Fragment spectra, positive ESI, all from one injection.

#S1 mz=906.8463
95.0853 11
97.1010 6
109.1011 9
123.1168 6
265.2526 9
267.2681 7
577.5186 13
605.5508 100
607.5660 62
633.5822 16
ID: [M+NH4]+ of TG 54:1, C57H108O6 (rule-based lipid annotation). Only the total of carbons and double bonds is known. Observed at 1755 s.
Annotated peaks: 95.0853 C7H11+; 97.1010 C7H13+; 109.1011 C8H13+; 123.1168 C9H15+; 265.2526 C18H33O+; 267.2681 C18H35O+; 577.5186 C37H69O4+; 605.5508 C39H73O4+; 607.5660 C39H75O4+; 633.5822 C41H77O4+

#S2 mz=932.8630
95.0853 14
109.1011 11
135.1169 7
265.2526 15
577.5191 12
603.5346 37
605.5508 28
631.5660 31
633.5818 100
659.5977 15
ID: Lipid: TG 56:2 (C59H110O6, [M+NH4]+). Observed at 1749 s.
Annotated peaks: 95.0853 C7H11+; 109.1011 C8H13+; 135.1169 C10H15+; 265.2526 C18H33O+; 577.5191 C37H69O4+; 603.5346 C39H71O4+; 605.5508 C39H73O4+; 631.5660 C41H75O4+; 633.5818 C41H77O4+; 659.5977 C43H79O4+

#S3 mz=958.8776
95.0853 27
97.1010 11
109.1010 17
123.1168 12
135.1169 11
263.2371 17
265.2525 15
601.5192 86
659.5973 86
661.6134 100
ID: triacylglycerol; TG 58:3; C61H112O6; [M+NH4]+. Observed at 1756 s.
Annotated peaks: 95.0853 C7H11+; 97.1010 C7H13+; 109.1010 C8H13+; 123.1168 C9H15+; 135.1169 C10H15+; 263.2371 C18H31O+; 265.2525 C18H33O+; 601.5192 C39H69O4+; 659.5973 C43H79O4+; 661.6134 C43H81O4+

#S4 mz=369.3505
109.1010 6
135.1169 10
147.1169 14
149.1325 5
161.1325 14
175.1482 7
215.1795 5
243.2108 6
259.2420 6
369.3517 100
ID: Composition C27H45+; not identified further. (p = 1.00). Observed at 1752 s.
Annotated peaks: 109.1010 C8H13+; 135.1169 C10H15+; 147.1169 C11H15+; 149.1325 C11H17+; 161.1325 C12H17+; 175.1482 C13H19+ (loss of C14H26); 215.1795 C16H23+ (loss of C11H22); 243.2108 C18H27+ (loss of C9H18); 259.2420 C19H31+ (loss of C8H14); 369.3517 C27H45+ (precursor)

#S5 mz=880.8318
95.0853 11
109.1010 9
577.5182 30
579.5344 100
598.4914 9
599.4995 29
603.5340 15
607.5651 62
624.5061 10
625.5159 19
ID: [M+NH4]+ of TG 52:0, C55H106O6 (rule-based lipid annotation). Observed at 1751 s.
Annotated peaks: 95.0853 C7H11+; 109.1010 C8H13+; 579.5344 C37H71O4+; 607.5651 C39H75O4+

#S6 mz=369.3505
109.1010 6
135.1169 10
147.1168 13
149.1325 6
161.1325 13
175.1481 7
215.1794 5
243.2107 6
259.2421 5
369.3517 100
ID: Composition C27H45+; not identified further. (p = 1.00). Observed at 1764 s.
Annotated peaks: 109.1010 C8H13+; 135.1169 C10H15+; 147.1168 C11H15+; 149.1325 C11H17+; 161.1325 C12H17+; 175.1481 C13H19+ (loss of C14H26); 215.1794 C16H23+ (loss of C11H22); 243.2107 C18H27+ (loss of C9H18); 259.2421 C19H31+ (loss of C8H14); 369.3517 C27H45+ (precursor)

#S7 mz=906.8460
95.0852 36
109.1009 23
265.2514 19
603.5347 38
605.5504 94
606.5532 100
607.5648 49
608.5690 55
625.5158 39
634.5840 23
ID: Lipid: TG 54:1 (C57H108O6, [M+NH4]+). Observed at 1748 s.
Annotated peaks: 95.0852 C7H11+; 109.1009 C8H13+; 265.2514 C18H33O+; 605.5504 C39H73O4+; 607.5648 C39H75O4+

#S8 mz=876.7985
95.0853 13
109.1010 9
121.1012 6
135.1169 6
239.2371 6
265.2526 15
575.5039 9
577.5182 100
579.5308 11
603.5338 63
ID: Lipid: TG 52:2 (C55H102O6, [M+NH4]+). Observed at 1757 s.
Annotated peaks: 95.0853 C7H11+; 109.1010 C8H13+; 121.1012 C9H13+; 135.1169 C10H15+; 239.2371 C16H31O+; 265.2526 C18H33O+; 575.5039 C37H67O4+; 577.5182 C37H69O4+; 603.5338 C39H71O4+

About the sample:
Organism or sample type: Homo sapiens
Instrument: LTQ Velos ETD
Study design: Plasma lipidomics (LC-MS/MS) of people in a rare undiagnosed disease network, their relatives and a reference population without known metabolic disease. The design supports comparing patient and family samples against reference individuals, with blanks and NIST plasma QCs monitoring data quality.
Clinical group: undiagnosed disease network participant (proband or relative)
Method: LC-MS/MS lipidomics positive mode
Material: blood plasma
Data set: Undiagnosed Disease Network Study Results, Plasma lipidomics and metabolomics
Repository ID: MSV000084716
